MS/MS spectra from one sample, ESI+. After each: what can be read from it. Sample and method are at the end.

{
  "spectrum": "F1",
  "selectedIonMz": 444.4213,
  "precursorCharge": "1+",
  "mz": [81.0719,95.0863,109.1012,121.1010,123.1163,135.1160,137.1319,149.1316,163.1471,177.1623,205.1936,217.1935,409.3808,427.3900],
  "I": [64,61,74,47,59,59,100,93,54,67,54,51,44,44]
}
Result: Composition C30H54NO+; not identified further. It comes off at 15.5 min.
Assigned peaks: m/z 95.0863 C7H11+; m/z 109.1012 C8H13+; m/z 121.1010 C9H13+; m/z 123.1163 C9H15+; m/z 135.1160 C10H15+; m/z 137.1319 C10H17+; m/z 149.1316 C11H17+; m/z 163.1471 C12H19+; m/z 177.1623 C13H21+; m/z 205.1936 C15H25+; m/z 217.1935 C16H25+; m/z 409.3808 C30H49+ (loss of H2O + NH3); m/z 427.3900 C30H51O+ (loss of NH3)

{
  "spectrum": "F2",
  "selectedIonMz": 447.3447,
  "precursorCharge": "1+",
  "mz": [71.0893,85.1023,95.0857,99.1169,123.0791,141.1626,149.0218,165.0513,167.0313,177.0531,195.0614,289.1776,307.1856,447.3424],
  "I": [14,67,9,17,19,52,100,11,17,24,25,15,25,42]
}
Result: Likely formula C28H46O4 ([M+H]+, ion C28H47O4+). Likely class: Benzene and substituted derivatives. It comes off at 15.2 min.
Chance of each structure for C28H46O4 [M+H]+: CC(CCC(=O)OCC=CCO)C1CCC2C3CCC4CC(O)CCC4(C)C3CCC12C 9%; CC(CC(=O)OCC(C)(C)C)C1CCC2C3C(O)CC4CC(=O)CCC4(C)C3CCC12C 4%; Didecyl phthalate, CCCCCCCCCCOC(=O)c1ccccc1C(=O)OCCCCCCCCCC 4%; not listed 83%
Assigned peaks: m/z 85.1023 C6H13+; m/z 95.0857 C7H11+; m/z 99.1169 C7H15+; m/z 123.0791 C8H11O+; m/z 141.1626 C10H21+; m/z 149.0218 C8H5O3+; m/z 177.0531 C10H9O3+; m/z 289.1776 C18H25O3+; m/z 447.3424 C28H47O4+ precursor

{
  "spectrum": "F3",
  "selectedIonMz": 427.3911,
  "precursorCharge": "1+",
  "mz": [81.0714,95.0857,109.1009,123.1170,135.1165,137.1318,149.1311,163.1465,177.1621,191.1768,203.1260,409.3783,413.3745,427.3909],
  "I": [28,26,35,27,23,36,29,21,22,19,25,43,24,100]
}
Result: Composition C30H51O+; not identified further. Likely class: Prenol lipids. It comes off at 15.5 min.
Assigned peaks: m/z 81.0714 C6H9+; m/z 95.0857 C7H11+; m/z 109.1009 C8H13+; m/z 123.1170 C9H15+; m/z 135.1165 C10H15+; m/z 137.1318 C10H17+; m/z 149.1311 C11H17+; m/z 163.1465 C12H19+; m/z 177.1621 C13H21+; m/z 409.3783 C30H49+ (loss of H2O); m/z 413.3745 C29H49O+ (loss of CH2); m/z 427.3909 C30H51O+ precursor

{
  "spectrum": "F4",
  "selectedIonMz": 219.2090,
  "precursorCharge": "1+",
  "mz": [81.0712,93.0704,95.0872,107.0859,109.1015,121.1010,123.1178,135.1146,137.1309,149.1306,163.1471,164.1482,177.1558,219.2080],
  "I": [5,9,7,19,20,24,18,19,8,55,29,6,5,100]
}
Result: Composition C16H27+; not identified further. It comes off at 15.8 min.
Assigned peaks: m/z 81.0712 C6H9+; m/z 93.0704 C7H9+; m/z 95.0872 C7H11+; m/z 107.0859 C8H11+; m/z 109.1015 C8H13+; m/z 121.1010 C9H13+ (loss of C7H14); m/z 123.1178 C9H15+ (loss of C7H12); m/z 137.1309 C10H17+ (loss of C6H10); m/z 149.1306 C11H17+ (loss of C5H10); m/z 163.1471 C12H19+ (loss of C4H8); m/z 219.2080 C16H27+ precursor

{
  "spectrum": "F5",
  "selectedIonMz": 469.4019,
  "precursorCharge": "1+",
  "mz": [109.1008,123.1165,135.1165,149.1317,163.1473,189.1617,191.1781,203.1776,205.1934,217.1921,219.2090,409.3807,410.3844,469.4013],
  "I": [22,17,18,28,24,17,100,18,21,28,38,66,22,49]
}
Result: Composition C32H53O2+; not identified further. It comes off at 14.8 min.
Assigned peaks: m/z 109.1008 C8H13+; m/z 123.1165 C9H15+; m/z 135.1165 C10H15+; m/z 149.1317 C11H17+; m/z 163.1473 C12H19+; m/z 189.1617 C14H21+; m/z 191.1781 C14H23+; m/z 203.1776 C15H23+; m/z 205.1934 C15H25+; m/z 219.2090 C16H27+; m/z 409.3807 C30H49+ (loss of C2H4O2); m/z 469.4013 C32H53O2+ precursor

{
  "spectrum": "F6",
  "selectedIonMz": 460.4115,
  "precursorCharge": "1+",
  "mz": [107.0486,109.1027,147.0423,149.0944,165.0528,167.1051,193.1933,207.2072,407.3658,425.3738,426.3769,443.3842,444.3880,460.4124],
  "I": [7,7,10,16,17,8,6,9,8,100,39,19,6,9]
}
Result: Composition C30H54NO2+; not identified further. It comes off at 15.1 min.
Assigned peaks: m/z 107.0486 C7H7O+; m/z 109.1027 C8H13+; m/z 147.0423 C9H7O2+; m/z 149.0944 C10H13O+; m/z 167.1051 C10H15O2+; m/z 193.1933 C14H25+; m/z 407.3658 C30H47+ (loss of 2 H2O + NH3); m/z 425.3738 C30H49O+ (loss of H2O + NH3); m/z 443.3842 C30H51O2+ (loss of NH3); m/z 460.4124 C30H54NO2+ precursor

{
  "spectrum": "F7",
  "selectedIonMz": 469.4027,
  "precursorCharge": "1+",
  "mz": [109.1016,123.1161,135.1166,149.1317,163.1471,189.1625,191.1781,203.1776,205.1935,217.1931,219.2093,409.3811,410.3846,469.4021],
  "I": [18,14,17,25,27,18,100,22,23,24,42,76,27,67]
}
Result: Composition C32H53O2+; not identified further. Likely class: Prenol lipids. It comes off at 14.9 min.
Assigned peaks: m/z 109.1016 C8H13+; m/z 123.1161 C9H15+; m/z 135.1166 C10H15+; m/z 149.1317 C11H17+; m/z 163.1471 C12H19+; m/z 189.1625 C14H21+; m/z 191.1781 C14H23+; m/z 203.1776 C15H23+; m/z 205.1935 C15H25+; m/z 217.1931 C16H25+; m/z 219.2093 C16H27+; m/z 409.3811 C30H49+ (loss of C2H4O2); m/z 469.4021 C32H53O2+ precursor

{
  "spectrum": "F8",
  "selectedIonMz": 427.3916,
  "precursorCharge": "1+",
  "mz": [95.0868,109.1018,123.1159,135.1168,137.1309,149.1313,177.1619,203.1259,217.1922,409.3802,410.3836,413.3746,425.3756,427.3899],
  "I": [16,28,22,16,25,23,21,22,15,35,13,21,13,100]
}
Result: Composition C30H51O+; not identified further. Likely class: Prenol lipids. It comes off at 15.5 min.
Assigned peaks: m/z 95.0868 C7H11+; m/z 109.1018 C8H13+; m/z 123.1159 C9H15+; m/z 135.1168 C10H15+; m/z 137.1309 C10H17+; m/z 149.1313 C11H17+; m/z 177.1619 C13H21+; m/z 217.1922 C16H25+; m/z 409.3802 C30H49+ (loss of H2O); m/z 413.3746 C29H49O+ (loss of CH2); m/z 427.3899 C30H51O+ precursor

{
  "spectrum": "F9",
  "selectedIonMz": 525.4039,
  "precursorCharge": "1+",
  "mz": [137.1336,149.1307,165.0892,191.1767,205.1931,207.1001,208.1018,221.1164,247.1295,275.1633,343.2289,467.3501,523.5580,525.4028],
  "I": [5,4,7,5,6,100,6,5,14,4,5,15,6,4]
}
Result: Composition C33H53N2O3+; not identified further. Another ion of the same compound would help confirm this. It comes off at 15.2 min.
Assigned peaks: m/z 137.1336 C10H17+; m/z 165.0892 C10H13O2+; m/z 191.1767 C9H23N2O2+; m/z 207.1001 C12H15O3+; m/z 221.1164 C13H17O3+; m/z 247.1295 C15H19O3+; m/z 275.1633 C17H23O3+; m/z 343.2289 C22H31O3+; m/z 467.3501 C31H47O3+ (loss of C2H6N2); m/z 525.4028 C33H53N2O3+ precursor

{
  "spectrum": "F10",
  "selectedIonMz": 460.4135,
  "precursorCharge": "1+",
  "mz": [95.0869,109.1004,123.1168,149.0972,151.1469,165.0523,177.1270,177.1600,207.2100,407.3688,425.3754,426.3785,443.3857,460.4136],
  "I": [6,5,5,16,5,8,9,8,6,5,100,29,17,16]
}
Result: Likely formula C30H50O2 ([M+NH4]+, ion C30H54NO2+). It comes off at 15.1 min.
Assigned peaks: m/z 95.0869 C7H11+; m/z 109.1004 C8H13+; m/z 123.1168 C9H15+; m/z 149.0972 C10H13O+; m/z 151.1469 C11H19+; m/z 177.1270 C12H17O+; m/z 207.2100 C15H27+; m/z 407.3688 C30H47+ (loss of 2 H2O + NH3); m/z 425.3754 C30H49O+ (loss of H2O + NH3); m/z 443.3857 C30H51O2+ (loss of NH3); m/z 460.4136 C30H54NO2+ precursor

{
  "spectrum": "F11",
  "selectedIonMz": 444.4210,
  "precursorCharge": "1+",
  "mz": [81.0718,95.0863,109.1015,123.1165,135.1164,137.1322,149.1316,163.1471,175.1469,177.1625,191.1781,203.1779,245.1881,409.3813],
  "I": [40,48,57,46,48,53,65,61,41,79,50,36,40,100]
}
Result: Likely formula C30H50O ([M+NH4]+, ion C30H54NO+). Likely class: Prenol lipids. It comes off at 15.7 min.
Assigned peaks: m/z 95.0863 C7H11+; m/z 109.1015 C8H13+; m/z 123.1165 C9H15+; m/z 135.1164 C10H15+; m/z 137.1322 C10H17+; m/z 149.1316 C11H17+; m/z 163.1471 C12H19+; m/z 175.1469 C13H19+; m/z 177.1625 C13H21+; m/z 191.1781 C14H23+; m/z 203.1779 C15H23+; m/z 245.1881 C17H25O+; m/z 409.3813 C30H49+ (loss of H2O + NH3)

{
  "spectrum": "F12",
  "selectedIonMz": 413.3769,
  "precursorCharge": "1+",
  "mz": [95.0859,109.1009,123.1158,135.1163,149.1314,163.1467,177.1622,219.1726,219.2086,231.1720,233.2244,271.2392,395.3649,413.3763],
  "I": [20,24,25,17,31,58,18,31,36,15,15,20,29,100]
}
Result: Composition C29H49O+; not identified further. It comes off at 15.4 min.
Assigned peaks: m/z 95.0859 C7H11+; m/z 109.1009 C8H13+; m/z 123.1158 C9H15+; m/z 135.1163 C10H15+; m/z 149.1314 C11H17+; m/z 163.1467 C12H19+; m/z 177.1622 C13H21+; m/z 219.1726 C15H23O+; m/z 219.2086 C16H27+; m/z 231.1720 C16H23O+; m/z 233.2244 C17H29+; m/z 271.2392 C20H31+; m/z 395.3649 C29H47+ (loss of H2O); m/z 413.3763 C29H49O+ precursor

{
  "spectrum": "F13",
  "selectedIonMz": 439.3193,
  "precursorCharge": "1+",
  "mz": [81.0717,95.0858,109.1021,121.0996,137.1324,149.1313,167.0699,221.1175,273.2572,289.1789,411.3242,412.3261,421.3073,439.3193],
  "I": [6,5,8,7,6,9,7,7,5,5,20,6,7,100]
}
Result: Composition C29H43O3+; not identified further. It comes off at 14.8 min.
Chance of each structure for C29H42O3 [M+H]+: CC(C)=CCCC(C)=CCCC(C)=CCCC1(C)CCc2c(C=O)c(O)c(C)c(C)c2O1 17%; CC(C)=CCCC(C)=CCCC(C)=CCCC1(C)CCc2c(C)c(OC=O)cc(C)c2O1 3%; CC(C)=CCCC(C)=CCCC(C)=CCCC1(C)CCc2c(C)c(O)c(C=O)c(C)c2O1 3%; not listed 77%
Assigned peaks: m/z 95.0858 C7H11+; m/z 109.1021 C8H13+; m/z 121.0996 C9H13+; m/z 137.1324 C10H17+; m/z 149.1313 C11H17+; m/z 167.0699 C9H11O3+; m/z 221.1175 C13H17O3+; m/z 273.2572 C20H33+; m/z 289.1789 C18H25O3+; m/z 411.3242 C28H43O2+ (loss of CO); m/z 421.3073 C29H41O2+ (loss of H2O); m/z 439.3193 C29H43O3+ precursor

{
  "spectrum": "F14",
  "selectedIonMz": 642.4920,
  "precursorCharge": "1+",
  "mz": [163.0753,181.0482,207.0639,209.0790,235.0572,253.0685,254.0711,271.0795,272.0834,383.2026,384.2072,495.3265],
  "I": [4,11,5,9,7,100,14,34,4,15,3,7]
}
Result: Likely formula C36H64O8 ([M+NH4]+, ion C36H68NO8+). It comes off at 15.0 min.
Assigned peaks: m/z 163.0753 C10H11O2+; m/z 181.0482 C9H9O4+; m/z 207.0639 C11H11O4+; m/z 209.0790 C11H13O4+; m/z 235.0572 C12H11O5+; m/z 253.0685 C12H13O6+; m/z 271.0795 C12H15O7+

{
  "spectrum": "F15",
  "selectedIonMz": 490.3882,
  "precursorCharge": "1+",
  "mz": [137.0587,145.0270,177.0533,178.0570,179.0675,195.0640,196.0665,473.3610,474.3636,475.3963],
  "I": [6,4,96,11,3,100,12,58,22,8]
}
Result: Likely formula C30H48O4 ([M+NH4]+, ion C30H52NO4+). It comes off at 15.7 min.
Chance of each structure for C30H48O4 [M+NH4]+: COc1cc(C=CC(=O)OCC=C(C)CCCC(C)CCCC(C)CCCC(C)C)ccc1O (in silico) 13%; not listed 87%
Assigned peaks: m/z 137.0587 C8H9O2+; m/z 177.0533 C10H9O3+; m/z 195.0640 C10H11O4+; m/z 473.3610 C30H49O4+ (loss of NH3)

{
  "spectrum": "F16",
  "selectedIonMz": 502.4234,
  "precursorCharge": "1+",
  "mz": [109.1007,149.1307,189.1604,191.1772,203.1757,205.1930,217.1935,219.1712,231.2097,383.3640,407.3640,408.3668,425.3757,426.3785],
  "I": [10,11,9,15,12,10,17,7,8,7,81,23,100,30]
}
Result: Likely formula C32H52O3 ([M+NH4]+, ion C32H56NO3+). It comes off at 15.7 min.
Assigned peaks: m/z 109.1007 C8H13+; m/z 149.1307 C11H17+; m/z 191.1772 C14H23+; m/z 205.1930 C15H25+; m/z 217.1935 C16H25+; m/z 231.2097 C17H27+; m/z 383.3640 C28H47+; m/z 407.3640 C30H47+ (loss of C2H9NO3); m/z 425.3757 C30H49O+ (loss of C2H7NO2)

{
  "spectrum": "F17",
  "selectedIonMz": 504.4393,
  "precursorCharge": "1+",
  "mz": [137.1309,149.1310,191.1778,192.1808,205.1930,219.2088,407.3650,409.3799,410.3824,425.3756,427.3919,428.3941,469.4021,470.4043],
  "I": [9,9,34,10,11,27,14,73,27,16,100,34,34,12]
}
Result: Likely formula C32H54O3 ([M+NH4]+, ion C32H58NO3+). It comes off at 15.0 min.
Assigned peaks: m/z 137.1309 C10H17+; m/z 149.1310 C11H17+; m/z 191.1778 C14H23+; m/z 205.1930 C15H25+; m/z 219.2088 C16H27+; m/z 407.3650 C30H47+ (loss of C2H11NO3); m/z 409.3799 C30H49+ (loss of C2H9NO3); m/z 425.3756 C30H49O+ (loss of C2H9NO2); m/z 427.3919 C30H51O+ (loss of C2H7NO2); m/z 469.4021 C32H53O2+ (loss of H2O + NH3)

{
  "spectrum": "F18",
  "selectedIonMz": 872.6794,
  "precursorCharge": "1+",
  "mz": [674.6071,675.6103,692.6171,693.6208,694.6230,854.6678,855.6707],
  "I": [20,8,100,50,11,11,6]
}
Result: Lipid HexCer 43:2;O5 (C49H93NO11, [M+H]+); chains and positions are not fixed. It comes off at 14.9 min.
Assigned peaks: m/z 674.6071 C43H80NO4+; m/z 692.6171 C43H82NO5+; m/z 854.6678 C49H92NO10+ (loss of H2O)

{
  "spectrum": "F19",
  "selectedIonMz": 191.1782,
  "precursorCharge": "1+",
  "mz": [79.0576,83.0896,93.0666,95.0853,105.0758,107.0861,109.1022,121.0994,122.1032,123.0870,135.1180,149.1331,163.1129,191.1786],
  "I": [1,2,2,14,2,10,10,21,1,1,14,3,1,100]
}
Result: Composition C14H23+; not identified further. It comes off at 15.8 min.
Assigned peaks: m/z 95.0853 C7H11+ (loss of C7H12); m/z 107.0861 C8H11+ (loss of C6H12); m/z 109.1022 C8H13+ (loss of C6H10); m/z 121.0994 C9H13+ (loss of C5H10); m/z 135.1180 C10H15+ (loss of C4H8); m/z 149.1331 C11H17+ (loss of C3H6); m/z 191.1786 C14H23+ precursor

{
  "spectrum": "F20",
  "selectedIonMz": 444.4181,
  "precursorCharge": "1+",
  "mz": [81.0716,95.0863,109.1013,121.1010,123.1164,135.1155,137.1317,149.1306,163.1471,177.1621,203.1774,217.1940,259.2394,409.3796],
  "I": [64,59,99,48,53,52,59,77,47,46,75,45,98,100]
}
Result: Composition C30H54NO+; not identified further. It comes off at 15.1 min.
Assigned peaks: m/z 81.0716 C6H9+; m/z 95.0863 C7H11+; m/z 109.1013 C8H13+; m/z 121.1010 C9H13+; m/z 123.1164 C9H15+; m/z 135.1155 C10H15+; m/z 137.1317 C10H17+; m/z 149.1306 C11H17+; m/z 163.1471 C12H19+; m/z 177.1621 C13H21+; m/z 203.1774 C15H23+; m/z 217.1940 C16H25+; m/z 259.2394 C19H31+; m/z 409.3796 C30H49+ (loss of H2O + NH3)

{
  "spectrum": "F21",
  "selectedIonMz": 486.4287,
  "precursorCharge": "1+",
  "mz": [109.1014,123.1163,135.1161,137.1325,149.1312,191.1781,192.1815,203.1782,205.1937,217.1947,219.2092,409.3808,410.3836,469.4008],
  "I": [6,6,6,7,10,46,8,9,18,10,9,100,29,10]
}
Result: Composition C32H56NO2+; not identified further. It comes off at 14.9 min.
Assigned peaks: m/z 109.1014 C8H13+; m/z 123.1163 C9H15+; m/z 135.1161 C10H15+; m/z 137.1325 C10H17+; m/z 149.1312 C11H17+; m/z 191.1781 C14H23+; m/z 203.1782 C15H23+; m/z 205.1937 C15H25+; m/z 217.1947 C16H25+; m/z 219.2092 C16H27+; m/z 409.3808 C30H49+ (loss of C2H7NO2); m/z 469.4008 C32H53O2+ (loss of NH3)

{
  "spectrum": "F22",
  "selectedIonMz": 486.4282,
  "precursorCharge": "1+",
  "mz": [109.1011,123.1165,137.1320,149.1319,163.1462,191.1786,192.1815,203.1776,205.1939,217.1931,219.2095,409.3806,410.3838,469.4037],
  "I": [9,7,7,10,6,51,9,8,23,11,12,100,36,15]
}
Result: Likely formula C32H52O2 ([M+NH4]+, ion C32H56NO2+). Likely class: Prenol lipids. It comes off at 14.9 min.
Chance of each structure for C32H52O2 [M+NH4]+: lupeol acetate, C=C(C)C1CCC2(C)CCC3(C)C(CCC4C5(C)CCC(OC(C)=O)C(C)(C)C5CCC43C)C12 19%; taraxasterol acetate, C=C1CCC2(C)CCC3(C)C(CCC4C5(C)CCC(OC(C)=O)C(C)(C)C5CCC43C)C2C1C 12%; Germanicol acetate, CC(=O)OC1CCC2(C)C(CCC3(C)C2CCC2C4=CC(C)(C)CCC4(C)CCC23C)C1(C)C 9%; not listed 60%
Assigned peaks: m/z 109.1011 C8H13+; m/z 123.1165 C9H15+; m/z 137.1320 C10H17+; m/z 149.1319 C11H17+; m/z 163.1462 C12H19+; m/z 191.1786 C14H23+; m/z 203.1776 C15H23+; m/z 205.1939 C15H25+; m/z 217.1931 C16H25+; m/z 219.2095 C16H27+; m/z 409.3806 C30H49+ (loss of C2H7NO2); m/z 469.4037 C32H53O2+ (loss of NH3)

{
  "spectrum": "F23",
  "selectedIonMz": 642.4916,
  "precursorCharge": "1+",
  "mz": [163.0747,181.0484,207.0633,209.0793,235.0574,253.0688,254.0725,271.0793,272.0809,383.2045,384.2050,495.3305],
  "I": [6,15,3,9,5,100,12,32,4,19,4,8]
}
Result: Likely formula C36H64O8 ([M+NH4]+, ion C36H68NO8+). It comes off at 15.0 min.
Assigned peaks: m/z 163.0747 C10H11O2+; m/z 181.0484 C9H9O4+; m/z 209.0793 C11H13O4+; m/z 235.0574 C12H11O5+; m/z 253.0688 C12H13O6+; m/z 271.0793 C12H15O7+

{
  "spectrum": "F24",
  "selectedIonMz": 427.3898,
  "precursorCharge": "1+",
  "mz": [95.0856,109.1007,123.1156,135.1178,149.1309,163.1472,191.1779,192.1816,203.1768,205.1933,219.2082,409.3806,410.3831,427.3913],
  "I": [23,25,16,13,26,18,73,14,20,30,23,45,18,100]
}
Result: Composition C30H51O+; not identified further. Likely class: Prenol lipids. It comes off at 15.3 min.
Assigned peaks: m/z 95.0856 C7H11+; m/z 109.1007 C8H13+; m/z 123.1156 C9H15+; m/z 135.1178 C10H15+; m/z 149.1309 C11H17+; m/z 163.1472 C12H19+; m/z 191.1779 C14H23+; m/z 203.1768 C15H23+; m/z 205.1933 C15H25+; m/z 219.2082 C16H27+; m/z 409.3806 C30H49+ (loss of H2O); m/z 427.3913 C30H51O+ precursor

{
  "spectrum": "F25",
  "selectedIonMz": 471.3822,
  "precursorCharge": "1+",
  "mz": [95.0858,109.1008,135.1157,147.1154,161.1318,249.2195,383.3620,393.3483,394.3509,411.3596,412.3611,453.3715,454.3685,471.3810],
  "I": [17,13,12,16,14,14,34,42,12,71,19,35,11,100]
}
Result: Composition C31H51O3+; not identified further. It comes off at 15.8 min.
Assigned peaks: m/z 95.0858 C7H11+; m/z 109.1008 C8H13+; m/z 135.1157 C10H15+; m/z 147.1154 C11H15+; m/z 161.1318 C12H17+; m/z 249.2195 C17H29O+; m/z 383.3620 C28H47+ (loss of C3H4O3); m/z 393.3483 C29H45+ (loss of C2H6O3); m/z 411.3596 C29H47O+ (loss of C2H4O2); m/z 453.3715 C31H49O2+ (loss of H2O); m/z 471.3810 C31H51O3+ precursor

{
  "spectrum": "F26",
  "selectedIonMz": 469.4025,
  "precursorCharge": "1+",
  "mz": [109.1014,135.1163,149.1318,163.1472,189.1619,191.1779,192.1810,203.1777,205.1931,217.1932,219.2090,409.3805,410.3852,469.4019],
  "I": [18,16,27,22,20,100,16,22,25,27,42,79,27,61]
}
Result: Composition C32H53O2+; not identified further. Likely class: Prenol lipids. It comes off at 14.9 min.
Assigned peaks: m/z 109.1014 C8H13+; m/z 135.1163 C10H15+; m/z 149.1318 C11H17+; m/z 163.1472 C12H19+; m/z 189.1619 C14H21+; m/z 191.1779 C14H23+; m/z 203.1777 C15H23+; m/z 205.1931 C15H25+; m/z 217.1932 C16H25+; m/z 219.2090 C16H27+; m/z 409.3805 C30H49+ (loss of C2H4O2); m/z 469.4019 C32H53O2+ precursor

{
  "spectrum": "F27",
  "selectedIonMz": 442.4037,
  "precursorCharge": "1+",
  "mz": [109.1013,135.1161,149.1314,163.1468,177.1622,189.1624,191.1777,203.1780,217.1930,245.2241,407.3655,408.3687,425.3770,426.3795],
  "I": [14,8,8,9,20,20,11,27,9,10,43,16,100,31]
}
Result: Composition C30H52NO+; not identified further. Another ion of the same compound would help confirm this. It comes off at 16.0 min.
Assigned peaks: m/z 109.1013 C8H13+; m/z 135.1161 C10H15+; m/z 149.1314 C11H17+; m/z 163.1468 C12H19+; m/z 177.1622 C13H21+; m/z 189.1624 C14H21+; m/z 191.1777 C14H23+; m/z 203.1780 C15H23+; m/z 217.1930 C16H25+; m/z 245.2241 C18H29+; m/z 407.3655 C30H47+ (loss of H2O + NH3); m/z 425.3770 C30H49O+ (loss of NH3)

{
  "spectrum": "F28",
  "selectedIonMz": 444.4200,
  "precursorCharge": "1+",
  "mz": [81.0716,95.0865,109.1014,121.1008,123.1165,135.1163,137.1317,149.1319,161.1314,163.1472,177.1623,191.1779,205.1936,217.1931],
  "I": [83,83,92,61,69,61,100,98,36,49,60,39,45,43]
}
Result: Composition C30H54NO+; not identified further. It comes off at 15.4 min.
Assigned peaks: m/z 81.0716 C6H9+; m/z 95.0865 C7H11+; m/z 109.1014 C8H13+; m/z 121.1008 C9H13+; m/z 123.1165 C9H15+; m/z 135.1163 C10H15+; m/z 137.1317 C10H17+; m/z 149.1319 C11H17+; m/z 161.1314 C12H17+; m/z 163.1472 C12H19+; m/z 177.1623 C13H21+; m/z 191.1779 C14H23+; m/z 205.1936 C15H25+; m/z 217.1931 C16H25+

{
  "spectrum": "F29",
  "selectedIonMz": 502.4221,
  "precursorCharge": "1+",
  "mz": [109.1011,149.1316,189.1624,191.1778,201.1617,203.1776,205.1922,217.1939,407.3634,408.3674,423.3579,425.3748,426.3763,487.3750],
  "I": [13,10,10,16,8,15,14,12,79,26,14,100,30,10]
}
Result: Likely formula C32H52O3 ([M+NH4]+, ion C32H56NO3+). It comes off at 15.6 min.
Assigned peaks: m/z 109.1011 C8H13+; m/z 149.1316 C11H17+; m/z 189.1624 C14H21+; m/z 191.1778 C14H23+; m/z 201.1617 C15H21+; m/z 203.1776 C15H23+; m/z 217.1939 C16H25+; m/z 407.3634 C30H47+ (loss of C2H9NO3); m/z 423.3579 C30H47O+ (loss of C2H9NO2); m/z 425.3748 C30H49O+ (loss of C2H7NO2)

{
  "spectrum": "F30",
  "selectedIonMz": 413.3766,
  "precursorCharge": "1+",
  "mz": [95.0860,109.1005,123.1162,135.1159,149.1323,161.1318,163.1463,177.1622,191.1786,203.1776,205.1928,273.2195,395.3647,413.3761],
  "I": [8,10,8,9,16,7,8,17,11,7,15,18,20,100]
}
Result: Likely formula C29H48O ([M+H]+, ion C29H49O+). It comes off at 15.9 min.
Assigned peaks: m/z 95.0860 C7H11+; m/z 109.1005 C8H13+; m/z 123.1162 C9H15+; m/z 135.1159 C10H15+; m/z 149.1323 C11H17+; m/z 161.1318 C12H17+; m/z 163.1463 C12H19+; m/z 177.1622 C13H21+; m/z 191.1786 C14H23+; m/z 203.1776 C15H23+; m/z 205.1928 C15H25+; m/z 273.2195 C19H29O+; m/z 395.3647 C29H47+ (loss of H2O); m/z 413.3761 C29H49O+ precursor

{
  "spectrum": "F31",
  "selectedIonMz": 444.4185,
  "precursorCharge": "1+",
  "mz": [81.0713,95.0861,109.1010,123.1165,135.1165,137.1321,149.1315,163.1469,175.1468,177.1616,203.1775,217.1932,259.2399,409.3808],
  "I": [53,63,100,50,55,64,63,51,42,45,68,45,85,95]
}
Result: Likely formula C30H50O ([M+NH4]+, ion C30H54NO+). It comes off at 15.1 min.
Chance of each structure: 2,3-Oxidosqualene, CC(C)=CCCC(C)=CCCC(C)=CCCC=C(C)CCC=C(C)CCC1OC1(C)C as [M+NH4]+ 18%; C=CC(C)(O)CCC=C(C)CCC=C(C)CCC=C(C)CCC=C(C)CCC=C(C)C as [M+NH4]+ 4%; 12-hydroxysqualene, CC(C)=CCCC(C)=CCCC(C)=CCC(O)C=C(C)CCC=C(C)CCC=C(C)C as [M+NH4]+ 3%; CC(C)=CCCC(C)(O)C1CCC2(C)C1CCC1C3(C)CCC(N)C(C)(C)C3CCC12C as [M+H]+ 3%; not listed 72%
Assigned peaks: m/z 81.0713 C6H9+; m/z 95.0861 C7H11+; m/z 109.1010 C8H13+; m/z 123.1165 C9H15+; m/z 135.1165 C10H15+; m/z 137.1321 C10H17+; m/z 149.1315 C11H17+; m/z 163.1469 C12H19+; m/z 175.1468 C13H19+; m/z 177.1616 C13H21+; m/z 203.1775 C15H23+; m/z 217.1932 C16H25+; m/z 259.2399 C19H31+; m/z 409.3808 C30H49+ (loss of H2O + NH3)

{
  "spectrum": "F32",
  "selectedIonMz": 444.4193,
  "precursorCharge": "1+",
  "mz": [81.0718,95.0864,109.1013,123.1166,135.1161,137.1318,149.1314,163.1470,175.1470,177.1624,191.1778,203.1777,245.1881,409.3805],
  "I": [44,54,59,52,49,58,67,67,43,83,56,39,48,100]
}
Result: Likely formula C30H50O ([M+NH4]+, ion C30H54NO+). It comes off at 15.7 min.
Assigned peaks: m/z 95.0864 C7H11+; m/z 109.1013 C8H13+; m/z 123.1166 C9H15+; m/z 135.1161 C10H15+; m/z 137.1318 C10H17+; m/z 149.1314 C11H17+; m/z 163.1470 C12H19+; m/z 175.1470 C13H19+; m/z 177.1624 C13H21+; m/z 191.1778 C14H23+; m/z 203.1777 C15H23+; m/z 245.1881 C17H25O+; m/z 409.3805 C30H49+ (loss of H2O + NH3)

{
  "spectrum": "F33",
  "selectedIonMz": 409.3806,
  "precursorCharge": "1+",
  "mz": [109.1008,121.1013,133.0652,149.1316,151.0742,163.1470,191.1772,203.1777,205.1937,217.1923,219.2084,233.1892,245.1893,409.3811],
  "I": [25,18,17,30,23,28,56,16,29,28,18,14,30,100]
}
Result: Composition C30H49+; not identified further. It comes off at 14.9 min.
Assigned peaks: m/z 109.1008 C8H13+; m/z 121.1013 C9H13+; m/z 149.1316 C11H17+; m/z 163.1470 C12H19+; m/z 191.1772 C14H23+; m/z 203.1777 C15H23+; m/z 205.1937 C15H25+; m/z 217.1923 C16H25+; m/z 219.2084 C16H27+; m/z 409.3811 C30H49+ precursor

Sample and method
Sample origin: Euphorbia milii
Instrument: Maxis II q-TOF
Preparation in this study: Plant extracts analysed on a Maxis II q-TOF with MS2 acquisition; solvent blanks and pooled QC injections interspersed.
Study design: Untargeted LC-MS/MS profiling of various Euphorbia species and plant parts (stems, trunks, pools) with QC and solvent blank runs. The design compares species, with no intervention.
Material: stem
Dataset: Various plant parts
Accession: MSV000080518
